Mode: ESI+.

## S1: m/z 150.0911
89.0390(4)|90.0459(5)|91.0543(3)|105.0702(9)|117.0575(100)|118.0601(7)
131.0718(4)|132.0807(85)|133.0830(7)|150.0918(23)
Likely formula C9H11NO ([M+H]+, ion C9H12NO+). Estimated probability 1.00. Observed at 385 s.
Peaks:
105.0702: C8H9+ loss of CH3NO
117.0575: C8H7N+•
132.0807: C9H10N+ loss of H2O
150.0918: precursor
Structure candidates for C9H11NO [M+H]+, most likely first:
Cathinone, CC(N)C(=O)c1ccccc1: 37%
2-amino-1-(4-methylphenyl)ethanone, Cc1ccc(C(=O)CN)cc1: 5%
2-(methylamino)-1-phenylethanone, CNCC(=O)c1ccccc1: 4%
something else: 54%

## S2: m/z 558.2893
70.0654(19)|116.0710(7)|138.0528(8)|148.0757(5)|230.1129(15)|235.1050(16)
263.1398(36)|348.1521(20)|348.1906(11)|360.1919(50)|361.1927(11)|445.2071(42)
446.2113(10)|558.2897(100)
Likely formula C26H41N5O7 ([M+Na]+, ion C26H41N5NaO7+). Estimated probability 0.97. Observed at 385 s.
Peaks:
70.0654: C4H8N+
116.0710: C5H10NO2+
138.0528: C5H9NNaO2+
148.0757: C9H10NO+
230.1129: C9H16N3O4+
235.1050: C10H16N2NaO3+
263.1398: C17H20NaO+
348.1906: C18H26N3O4+
445.2071: C22H29N4O6+ loss of C4H12NNaO
558.2897: precursor

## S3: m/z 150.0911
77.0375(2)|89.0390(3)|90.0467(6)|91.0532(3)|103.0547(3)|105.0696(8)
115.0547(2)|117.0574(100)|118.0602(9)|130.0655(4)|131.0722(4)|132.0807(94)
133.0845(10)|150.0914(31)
Likely formula C9H11NO ([M+H]+, ion C9H12NO+). Estimated probability 1.00. Observed at 386 s.
Peaks:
105.0696: C8H9+ loss of CH3NO
117.0574: C8H7N+•
132.0807: C9H10N+ loss of H2O
150.0914: precursor
Structure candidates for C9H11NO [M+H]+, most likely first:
Cathinone, CC(N)C(=O)c1ccccc1: 37%
2-amino-1-(4-methylphenyl)ethanone, Cc1ccc(C(=O)CN)cc1: 5%
2-(methylamino)-1-phenylethanone, CNCC(=O)c1ccccc1: 4%
something else: 54%

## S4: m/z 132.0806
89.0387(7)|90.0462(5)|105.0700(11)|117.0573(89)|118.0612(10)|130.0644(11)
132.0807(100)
The ion is C9H10N+. Likely class: Indoles and derivatives. Estimated probability 1.00. Observed at 386 s.
Peaks:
89.0387: C7H5+ loss of C2H5N
105.0700: C8H9+ loss of HCN
117.0573: C8H7N+•
132.0807: precursor

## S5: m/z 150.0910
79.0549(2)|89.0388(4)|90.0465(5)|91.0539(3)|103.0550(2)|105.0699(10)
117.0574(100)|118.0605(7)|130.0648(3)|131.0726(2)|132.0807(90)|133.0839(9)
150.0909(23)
Likely formula C9H11NO ([M+H]+, ion C9H12NO+). Estimated probability 1.00. Observed at 387 s.
Peaks:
105.0699: C8H9+ loss of CH3NO
117.0574: C8H7N+•
132.0807: C9H10N+ loss of H2O
150.0909: precursor
Structure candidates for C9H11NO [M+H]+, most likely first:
Cathinone, CC(N)C(=O)c1ccccc1: 37%
2-amino-1-(4-methylphenyl)ethanone, Cc1ccc(C(=O)CN)cc1: 5%
2-(methylamino)-1-phenylethanone, CNCC(=O)c1ccccc1: 4%
something else: 54%

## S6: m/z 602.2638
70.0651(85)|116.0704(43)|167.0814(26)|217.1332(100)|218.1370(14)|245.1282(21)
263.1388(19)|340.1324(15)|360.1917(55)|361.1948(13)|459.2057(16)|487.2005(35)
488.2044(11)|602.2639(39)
Likely formula C29H39N5O7S ([M+H]+, ion C29H40N5O7S+). Likely class: Polypeptides. Estimated probability 0.99. Observed at 392 s.
Peaks:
70.0651: C4H8N+
116.0704: C5H10NO2+
167.0814: C8H11N2O2+
217.1332: C13H17N2O+
245.1282: C14H17N2O2+
263.1388: C14H19N2O3+
340.1324: C15H22N3O4S+
459.2057: C23H31N4O4S+ loss of C6H9NO3
487.2005: C24H31N4O5S+ loss of C5H9NO2
602.2639: precursor
Structure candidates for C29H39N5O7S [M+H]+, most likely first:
CSCCC(NC(=O)C1CCC(=O)N1)C(=O)N1CCCC1C(=O)NC(Cc1ccccc1)C(=O)N1CCCC1C(=O)O (in silico): 17%
something else: 83%

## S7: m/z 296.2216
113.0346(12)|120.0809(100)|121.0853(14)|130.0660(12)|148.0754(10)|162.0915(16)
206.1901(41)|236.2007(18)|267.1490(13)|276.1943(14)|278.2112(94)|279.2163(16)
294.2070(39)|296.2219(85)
Likely formula C17H29NO3 ([M+H]+, ion C17H30NO3+). Estimated probability 0.84. Observed at 392 s.
Peaks:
120.0809: C8H10N+ loss of C9H20O3
130.0660: C9H8N+ loss of C8H22O3
148.0754: C9H10NO+ loss of C8H20O2
162.0915: C10H12NO+ loss of C7H18O2
206.1901: C14H24N+ loss of C3H6O3
236.2007: C15H26NO+ loss of C2H4O2
278.2112: C17H28NO2+ loss of H2O
296.2219: precursor

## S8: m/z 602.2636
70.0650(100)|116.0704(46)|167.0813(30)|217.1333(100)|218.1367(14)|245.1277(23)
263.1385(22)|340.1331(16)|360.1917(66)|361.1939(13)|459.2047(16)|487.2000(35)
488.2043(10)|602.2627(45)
Likely formula C29H39N5O7S ([M+H]+, ion C29H40N5O7S+). Likely class: Polypeptides. Estimated probability 0.98. Observed at 393 s.
Peaks:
70.0650: C4H8N+
116.0704: C5H10NO2+
167.0813: C8H11N2O2+
217.1333: C13H17N2O+
245.1277: C14H17N2O2+
263.1385: C14H19N2O3+
340.1331: C15H22N3O4S+
459.2047: C23H31N4O4S+ loss of C6H9NO3
487.2000: C24H31N4O5S+ loss of C5H9NO2
602.2627: precursor
Structure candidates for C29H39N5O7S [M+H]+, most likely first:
CSCCC(NC(=O)C1CCC(=O)N1)C(=O)N1CCCC1C(=O)NC(Cc1ccccc1)C(=O)N1CCCC1C(=O)O (in silico): 17%
something else: 83%

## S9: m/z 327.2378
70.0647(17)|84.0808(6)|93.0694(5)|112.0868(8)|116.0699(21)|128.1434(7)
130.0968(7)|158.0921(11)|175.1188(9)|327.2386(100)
Likely formula C16H30N4O3 ([M+H]+, ion C16H31N4O3+). Likely class: Carboxylic acids and derivatives. Estimated probability 0.96. Observed at 393 s.
Peaks:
70.0647: C4H8N+
84.0808: C5H10N+
93.0694: C7H9+
112.0868: C5H10N3+
116.0699: C5H10NO2+
128.1434: C8H18N+ loss of C8H13N3O3
130.0968: C5H12N3O+ loss of C11H19NO2
158.0921: C6H12N3O2+ loss of C10H19NO
175.1188: C6H15N4O2+ loss of C10H16O
327.2386: precursor

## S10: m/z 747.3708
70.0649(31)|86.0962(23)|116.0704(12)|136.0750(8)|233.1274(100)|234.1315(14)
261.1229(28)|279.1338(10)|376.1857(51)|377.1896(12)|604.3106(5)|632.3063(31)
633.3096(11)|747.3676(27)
Likely formula C39H50N6O9 ([M+H]+, ion C39H51N6O9+). Likely class: Polypeptides. Estimated probability 0.99. Observed at 394 s.
Peaks:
70.0649: C4H8N+
86.0962: C5H12N+
116.0704: C5H10NO2+
136.0750: C8H10NO+
233.1274: C13H17N2O2+
261.1229: C14H17N2O3+
279.1338: C14H19N2O4+
376.1857: C19H26N3O5+
604.3106: C33H42N5O6+ loss of C6H9NO3
632.3063: C34H42N5O7+ loss of C5H9NO2
747.3676: precursor
Structure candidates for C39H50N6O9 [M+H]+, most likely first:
CC(C)CC(NC(=O)C(Cc1ccccc1)NC(=O)C1CCC(=O)N1)C(=O)N1CCCC1C(=O)NC(Cc1ccc(O)cc1)C(=O)N1CCCC1C(=O)O (in silico): 16%
something else: 84%

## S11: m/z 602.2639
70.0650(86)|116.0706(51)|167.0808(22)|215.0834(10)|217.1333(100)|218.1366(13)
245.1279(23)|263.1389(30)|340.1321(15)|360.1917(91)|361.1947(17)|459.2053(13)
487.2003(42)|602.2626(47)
Likely formula C29H39N5O7S ([M+H]+, ion C29H40N5O7S+). Likely class: Polypeptides. Estimated probability 0.98. Observed at 395 s.
Peaks:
70.0650: C4H8N+
116.0706: C5H10NO2+
167.0808: C8H11N2O2+
215.0834: C7H13N5OS+•
217.1333: C13H17N2O+
245.1279: C14H17N2O2+
263.1389: C14H19N2O3+
340.1321: C15H22N3O4S+
459.2053: C23H31N4O4S+ loss of C6H9NO3
487.2003: C24H31N4O5S+ loss of C5H9NO2
602.2626: precursor
Structure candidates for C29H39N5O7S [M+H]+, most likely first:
CSCCC(NC(=O)C1CCC(=O)N1)C(=O)N1CCCC1C(=O)NC(Cc1ccccc1)C(=O)N1CCCC1C(=O)O (in silico): 17%
something else: 83%

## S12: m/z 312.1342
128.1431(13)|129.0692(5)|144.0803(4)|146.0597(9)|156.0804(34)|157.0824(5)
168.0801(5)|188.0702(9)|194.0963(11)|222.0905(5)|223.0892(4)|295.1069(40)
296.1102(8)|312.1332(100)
The ion is C17H18N3O3+. Estimated probability 0.99. Observed at 395 s.
Peaks:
129.0692: C10H9+ loss of C7H9N3O3
144.0803: C10H10N+ loss of C7H8N2O3
146.0597: C9H8NO+ loss of C8H10N2O2
156.0804: C11H10N+ loss of C6H8N2O3
168.0801: C12H10N+ loss of C5H8N2O3
188.0702: C11H10NO2+ loss of C6H8N2O
194.0963: C14H12N+ loss of C3H6N2O3
222.0905: C15H12NO+ loss of C2H6N2O2
295.1069: C17H15N2O3+ loss of NH3
312.1332: precursor

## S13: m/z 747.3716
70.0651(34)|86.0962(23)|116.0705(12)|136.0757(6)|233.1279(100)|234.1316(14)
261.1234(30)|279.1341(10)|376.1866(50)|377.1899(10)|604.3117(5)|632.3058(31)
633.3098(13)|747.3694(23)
Likely formula C39H50N6O9 ([M+H]+, ion C39H51N6O9+). Likely class: Polypeptides. Estimated probability 0.99. Observed at 396 s.
Peaks:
70.0651: C4H8N+
86.0962: C5H12N+
116.0705: C5H10NO2+
136.0757: C8H10NO+
233.1279: C13H17N2O2+
261.1234: C14H17N2O3+
376.1866: C19H26N3O5+
604.3117: C33H42N5O6+ loss of C6H9NO3
632.3058: C34H42N5O7+ loss of C5H9NO2
747.3694: precursor
Structure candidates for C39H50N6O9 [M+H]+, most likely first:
CC(C)CC(NC(=O)C(Cc1ccccc1)NC(=O)C1CCC(=O)N1)C(=O)N1CCCC1C(=O)NC(Cc1ccc(O)cc1)C(=O)N1CCCC1C(=O)O (in silico): 16%
something else: 84%

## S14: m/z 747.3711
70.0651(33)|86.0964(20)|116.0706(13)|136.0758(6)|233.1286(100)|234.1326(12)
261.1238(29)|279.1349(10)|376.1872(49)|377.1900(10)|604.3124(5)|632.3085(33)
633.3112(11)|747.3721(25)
Likely formula C39H50N6O9 ([M+H]+, ion C39H51N6O9+). Likely class: Polypeptides. Estimated probability 0.99. Observed at 397 s.
Peaks:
70.0651: C4H8N+
86.0964: C5H12N+
116.0706: C5H10NO2+
136.0758: C8H10NO+
233.1286: C13H17N2O2+
261.1238: C14H17N2O3+
279.1349: C15H15N6+
376.1872: C19H26N3O5+
604.3124: C33H42N5O6+ loss of C6H9NO3
747.3721: precursor
Structure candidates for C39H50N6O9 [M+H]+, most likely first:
CC(C)CC(NC(=O)C(Cc1ccccc1)NC(=O)C1CCC(=O)N1)C(=O)N1CCCC1C(=O)NC(Cc1ccc(O)cc1)C(=O)N1CCCC1C(=O)O (in silico): 16%
something else: 84%

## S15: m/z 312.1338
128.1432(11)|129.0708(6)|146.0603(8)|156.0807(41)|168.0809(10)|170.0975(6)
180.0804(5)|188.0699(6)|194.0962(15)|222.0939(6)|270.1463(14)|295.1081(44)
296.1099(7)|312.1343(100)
The ion is C17H18N3O3+. Estimated probability 0.99. Observed at 397 s.
Peaks:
146.0603: C9H8NO+ loss of C8H10N2O2
156.0807: C11H10N+ loss of C6H8N2O3
168.0809: C12H10N+ loss of C5H8N2O3
180.0804: C13H10N+ loss of C4H8N2O3
188.0699: C11H10NO2+ loss of C6H8N2O
194.0962: C14H12N+ loss of C3H6N2O3
295.1081: C17H15N2O3+ loss of NH3
312.1343: precursor

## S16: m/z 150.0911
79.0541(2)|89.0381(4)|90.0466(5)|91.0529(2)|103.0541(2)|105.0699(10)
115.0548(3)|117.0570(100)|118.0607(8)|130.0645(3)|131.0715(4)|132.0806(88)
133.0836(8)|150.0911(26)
The ion is C9H12NO+. May be an in-source fragment. Estimated probability 1.00. Observed at 400 s.
Peaks:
105.0699: C8H9+ loss of CH3NO
117.0570: C8H7N+•
132.0806: C9H10N+ loss of H2O
150.0911: precursor

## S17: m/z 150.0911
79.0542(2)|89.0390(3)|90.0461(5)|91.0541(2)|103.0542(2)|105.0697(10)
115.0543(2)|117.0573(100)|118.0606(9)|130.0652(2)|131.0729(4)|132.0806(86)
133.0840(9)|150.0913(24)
The ion is C9H12NO+. May be an in-source fragment. Estimated probability 1.00. Observed at 403 s.
Peaks:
105.0697: C8H9+ loss of CH3NO
117.0573: C8H7N+•
132.0806: C9H10N+ loss of H2O
150.0913: precursor

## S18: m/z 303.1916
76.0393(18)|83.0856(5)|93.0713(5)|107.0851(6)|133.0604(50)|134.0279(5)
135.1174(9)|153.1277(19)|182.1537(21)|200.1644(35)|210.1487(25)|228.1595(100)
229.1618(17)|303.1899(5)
Likely formula C14H26N2O5 ([M+H]+, ion C14H27N2O5+). Likely class: Carboxylic acids and derivatives. Estimated probability 0.99. Observed at 403 s.
Peaks:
76.0393: C2H6NO2+
83.0856: C6H11+
107.0851: C8H11+ loss of C6H16N2O5
133.0604: C4H9N2O3+ loss of C10H18O2
135.1174: C10H15+ loss of C4H12N2O5
153.1277: C10H17O+ loss of C4H10N2O4
182.1537: C11H20NO+ loss of C3H7NO4
200.1644: C11H22NO2+ loss of C3H5NO3
210.1487: C12H20NO2+ loss of C2H7NO3
228.1595: C12H22NO3+ loss of C2H5NO2
303.1899: precursor
Structure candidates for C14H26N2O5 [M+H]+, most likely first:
CCCCCCCC(O)CC(=O)NCC(=O)NCC(=O)O (in silico): 21%
something else: 79%

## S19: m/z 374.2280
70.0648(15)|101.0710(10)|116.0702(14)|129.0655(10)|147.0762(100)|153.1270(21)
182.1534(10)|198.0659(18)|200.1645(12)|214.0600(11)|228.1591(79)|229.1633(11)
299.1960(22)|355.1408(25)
Likely formula C17H31N3O6 ([M+H]+, ion C17H32N3O6+). Estimated probability 0.97. Observed at 404 s.
Peaks:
70.0648: C4H8N+
101.0710: C4H9N2O+
116.0702: C5H10NO2+
129.0655: C5H9N2O2+
147.0762: C5H11N2O3+
153.1270: C10H17O+
182.1534: C11H20NO+ loss of C6H12N2O5
198.0659: C11H8N3O+ loss of C6H24O5
200.1645: C11H22NO2+ loss of C6H10N2O4
228.1591: C12H22NO3+ loss of C5H10N2O3
299.1960: C15H27N2O4+ loss of C2H5NO2
Structure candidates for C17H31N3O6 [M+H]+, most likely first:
CCCCCCCC(O)CC(=O)NCC(=O)NC(C)C(=O)NCC(=O)O (in silico): 18%
something else: 82%

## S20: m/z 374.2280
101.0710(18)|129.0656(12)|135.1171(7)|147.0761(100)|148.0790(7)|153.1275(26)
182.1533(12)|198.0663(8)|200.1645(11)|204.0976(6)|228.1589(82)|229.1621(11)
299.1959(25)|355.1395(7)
The ion is C17H32N3O6+. Estimated probability 0.99. Observed at 405 s.
Peaks:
101.0710: C4H9N2O+
129.0656: C5H9N2O2+
135.1171: C10H15+
147.0761: C5H11N2O3+
153.1275: C10H17O+
182.1533: C11H20NO+ loss of C6H12N2O5
198.0663: C11H8N3O+ loss of C6H24O5
200.1645: C11H22NO2+ loss of C6H10N2O4
204.0976: C7H14N3O4+ loss of C10H18O2
228.1589: C12H22NO3+ loss of C5H10N2O3
299.1959: C15H27N2O4+ loss of C2H5NO2

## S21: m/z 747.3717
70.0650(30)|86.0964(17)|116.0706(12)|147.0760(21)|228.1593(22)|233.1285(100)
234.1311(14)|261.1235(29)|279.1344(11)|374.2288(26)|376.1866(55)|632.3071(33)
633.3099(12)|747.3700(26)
Likely formula C39H50N6O9 ([M+H]+, ion C39H51N6O9+). Likely class: Polypeptides. Estimated probability 0.96. Observed at 408 s.
Peaks:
70.0650: C4H8N+
86.0964: C5H12N+
116.0706: C5H10NO2+
147.0760: C5H11N2O3+
228.1593: C12H22NO3+
233.1285: C13H17N2O2+
261.1235: C14H17N2O3+
374.2288: C17H32N3O6+
376.1866: C19H26N3O5+
632.3071: C34H42N5O7+ loss of C5H9NO2
747.3700: precursor
Structure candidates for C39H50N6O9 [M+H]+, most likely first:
CC(C)CC(NC(=O)C(Cc1ccccc1)NC(=O)C1CCC(=O)N1)C(=O)N1CCCC1C(=O)NC(Cc1ccc(O)cc1)C(=O)N1CCCC1C(=O)O (in silico): 16%
something else: 84%

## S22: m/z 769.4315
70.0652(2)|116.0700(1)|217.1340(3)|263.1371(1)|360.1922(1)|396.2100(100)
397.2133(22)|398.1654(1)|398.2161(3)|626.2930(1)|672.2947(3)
Likely formula C17H31N3O6 ([2M+Na]+, ion C34H62N6NaO12+). Another ion of the same compound would help confirm this. Estimated probability 0.92. Observed at 409 s.
Peaks:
396.2100: C17H31N3NaO6+

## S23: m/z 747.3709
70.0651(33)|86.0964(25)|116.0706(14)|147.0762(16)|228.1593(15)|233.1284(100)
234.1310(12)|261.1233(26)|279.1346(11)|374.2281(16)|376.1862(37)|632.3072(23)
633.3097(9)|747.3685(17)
Likely formula C39H50N6O9 ([M+H]+, ion C39H51N6O9+). Likely class: Polypeptides. Estimated probability 0.97. Observed at 410 s.
Peaks:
70.0651: C4H8N+
86.0964: C5H12N+
116.0706: C5H10NO2+
147.0762: C5H11N2O3+
228.1593: C12H22NO3+
233.1284: C13H17N2O2+
261.1233: C14H17N2O3+
374.2281: C17H32N3O6+
376.1862: C19H26N3O5+
632.3072: C34H42N5O7+ loss of C5H9NO2
747.3685: precursor
Structure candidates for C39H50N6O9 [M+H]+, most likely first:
CC(C)CC(NC(=O)C(Cc1ccccc1)NC(=O)C1CCC(=O)N1)C(=O)N1CCCC1C(=O)NC(Cc1ccc(O)cc1)C(=O)N1CCCC1C(=O)O (in silico): 16%
something else: 84%

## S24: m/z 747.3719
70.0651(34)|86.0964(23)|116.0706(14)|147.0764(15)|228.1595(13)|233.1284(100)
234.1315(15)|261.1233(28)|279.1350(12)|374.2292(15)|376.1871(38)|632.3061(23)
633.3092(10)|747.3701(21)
Likely formula C39H50N6O9 ([M+H]+, ion C39H51N6O9+). Likely class: Polypeptides. Estimated probability 0.97. Observed at 411 s.
Peaks:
70.0651: C4H8N+
86.0964: C5H12N+
116.0706: C5H10NO2+
147.0764: C5H11N2O3+
228.1595: C12H22NO3+
233.1284: C13H17N2O2+
261.1233: C14H17N2O3+
279.1350: C15H15N6+
376.1871: C19H26N3O5+
632.3061: C34H42N5O7+ loss of C5H9NO2
747.3701: precursor
Structure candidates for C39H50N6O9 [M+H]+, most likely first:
CC(C)CC(NC(=O)C(Cc1ccccc1)NC(=O)C1CCC(=O)N1)C(=O)N1CCCC1C(=O)NC(Cc1ccc(O)cc1)C(=O)N1CCCC1C(=O)O (in silico): 16%
something else: 84%

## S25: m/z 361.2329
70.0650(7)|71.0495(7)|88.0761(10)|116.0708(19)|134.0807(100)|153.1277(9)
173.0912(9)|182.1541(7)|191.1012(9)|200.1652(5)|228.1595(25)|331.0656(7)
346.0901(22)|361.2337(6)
Likely formula C17H32N2O6 ([M+H]+, ion C17H33N2O6+). Likely class: Carboxylic acids and derivatives. Estimated probability 0.97. Observed at 413 s.
Peaks:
70.0650: C4H8N+
71.0495: C4H7O+
88.0761: C4H10NO+
116.0708: C5H10NO2+
134.0807: C5H12NO3+
153.1277: C10H17O+
173.0912: C7H13N2O3+ loss of C10H20O3
182.1541: C11H20NO+ loss of C6H13NO5
200.1652: C11H22NO2+ loss of C6H11NO4
228.1595: C12H22NO3+ loss of C5H11NO3
361.2337: precursor

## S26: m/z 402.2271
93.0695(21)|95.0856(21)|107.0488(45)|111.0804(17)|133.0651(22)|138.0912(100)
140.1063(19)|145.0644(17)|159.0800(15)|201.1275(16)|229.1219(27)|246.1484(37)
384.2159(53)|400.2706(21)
The ion is C23H32NO5+. Estimated probability 0.99. Observed at 413 s.
Peaks:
93.0695: C7H9+
95.0856: C7H11+
107.0488: C7H7O+
111.0804: C7H11O+
133.0651: C9H9O+
138.0912: C8H12NO+
140.1063: C8H14NO+
145.0644: C10H9O+
159.0800: C11H11O+
201.1275: C14H17O+
229.1219: C15H17O2+ loss of C8H15NO3
246.1484: C15H20NO2+ loss of C8H12O3
384.2159: C23H30NO4+ loss of H2O

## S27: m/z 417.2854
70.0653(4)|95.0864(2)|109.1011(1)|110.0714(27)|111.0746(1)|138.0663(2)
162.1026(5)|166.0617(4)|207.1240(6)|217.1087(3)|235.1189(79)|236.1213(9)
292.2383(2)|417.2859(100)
The ion is C23H37N4O3+. Estimated probability 0.95. Observed at 417 s.
Peaks:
70.0653: C4H8N+
110.0714: C5H8N3+
162.1026: C9H12N3+
166.0617: C7H8N3O2+
207.1240: C10H15N4O+
235.1189: C11H15N4O2+ loss of C12H22O
417.2859: precursor
Structure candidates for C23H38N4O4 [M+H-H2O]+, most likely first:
CCCCCCCCCCCC(=O)NC(Cc1cnc[nH]1)C(=O)N1CCCC1C(=O)O (in silico): 23%
something else: 77%

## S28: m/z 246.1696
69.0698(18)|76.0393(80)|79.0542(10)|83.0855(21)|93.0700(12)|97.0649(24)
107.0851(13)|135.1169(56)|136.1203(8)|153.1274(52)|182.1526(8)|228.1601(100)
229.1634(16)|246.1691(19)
3-hydroxydecanoyl glycine, C12H23NO4, [M+H]+, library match (level 2). SMILES CCCCCCCC(O)CC(=O)NCC(=O)O No standard was run, so an isomer is possible. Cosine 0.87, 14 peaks. Observed at 417 s.
Peaks:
69.0698: C5H9+ loss of C7H15NO4
76.0393: C2H6NO2+ loss of C10H18O2
79.0542: C6H7+ loss of C6H17NO4
83.0855: C6H11+ loss of C6H13NO4
93.0700: C7H9+ loss of C5H15NO4
97.0649: C6H9O+ loss of C6H15NO3
107.0851: C8H11+ loss of C4H13NO4
135.1169: C10H15+ loss of C2H9NO4
153.1274: C10H17O+ loss of C2H7NO3
228.1601: C12H22NO3+ loss of H2O
246.1691: precursor

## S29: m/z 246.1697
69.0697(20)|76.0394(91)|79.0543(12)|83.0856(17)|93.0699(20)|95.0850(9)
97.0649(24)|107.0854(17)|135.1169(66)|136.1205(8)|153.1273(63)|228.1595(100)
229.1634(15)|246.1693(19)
[M+H]+, C12H23NO4, CCCCCCCC(O)CC(=O)NCC(=O)O, 3-hydroxydecanoyl glycine [level 2]. Observed at 418 s.
Peaks:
69.0697: C5H9+ loss of C7H15NO4
76.0394: C2H6NO2+ loss of C10H18O2
79.0543: C6H7+ loss of C6H17NO4
83.0856: C6H11+ loss of C6H13NO4
93.0699: C7H9+ loss of C5H15NO4
95.0850: C7H11+ loss of C5H13NO4
97.0649: C6H9O+ loss of C6H15NO3
107.0854: C8H11+ loss of C4H13NO4
135.1169: C10H15+ loss of C2H9NO4
153.1273: C10H17O+ loss of C2H7NO3
228.1595: C12H22NO3+ loss of H2O
246.1693: precursor

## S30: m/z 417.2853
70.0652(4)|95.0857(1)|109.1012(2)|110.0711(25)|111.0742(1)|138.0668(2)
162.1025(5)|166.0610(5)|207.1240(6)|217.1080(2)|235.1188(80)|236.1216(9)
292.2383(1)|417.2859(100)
The ion is C23H37N4O3+. Estimated probability 0.95. Observed at 418 s.
Peaks:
70.0652: C4H8N+
110.0711: C5H8N3+
162.1025: C9H12N3+
166.0610: C7H8N3O2+
207.1240: C10H15N4O+
235.1188: C11H15N4O2+ loss of C12H22O
417.2859: precursor
Structure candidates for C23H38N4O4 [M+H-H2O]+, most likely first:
CCCCCCCCCCCC(=O)NC(Cc1cnc[nH]1)C(=O)N1CCCC1C(=O)O (in silico): 23%
something else: 77%

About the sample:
Source: Burkholderia
MS platform: impact
Preparation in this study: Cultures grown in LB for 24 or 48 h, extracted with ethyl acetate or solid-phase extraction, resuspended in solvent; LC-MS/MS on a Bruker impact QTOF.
Sample metadata: medium: LB; strain: Burkholderia multivorans CF-1; extract: solid-phase extraction; time: 48 h
Title: Burkholderia trimethoprim LB
Tags: Burkholderia, Trimethoprim
Accession: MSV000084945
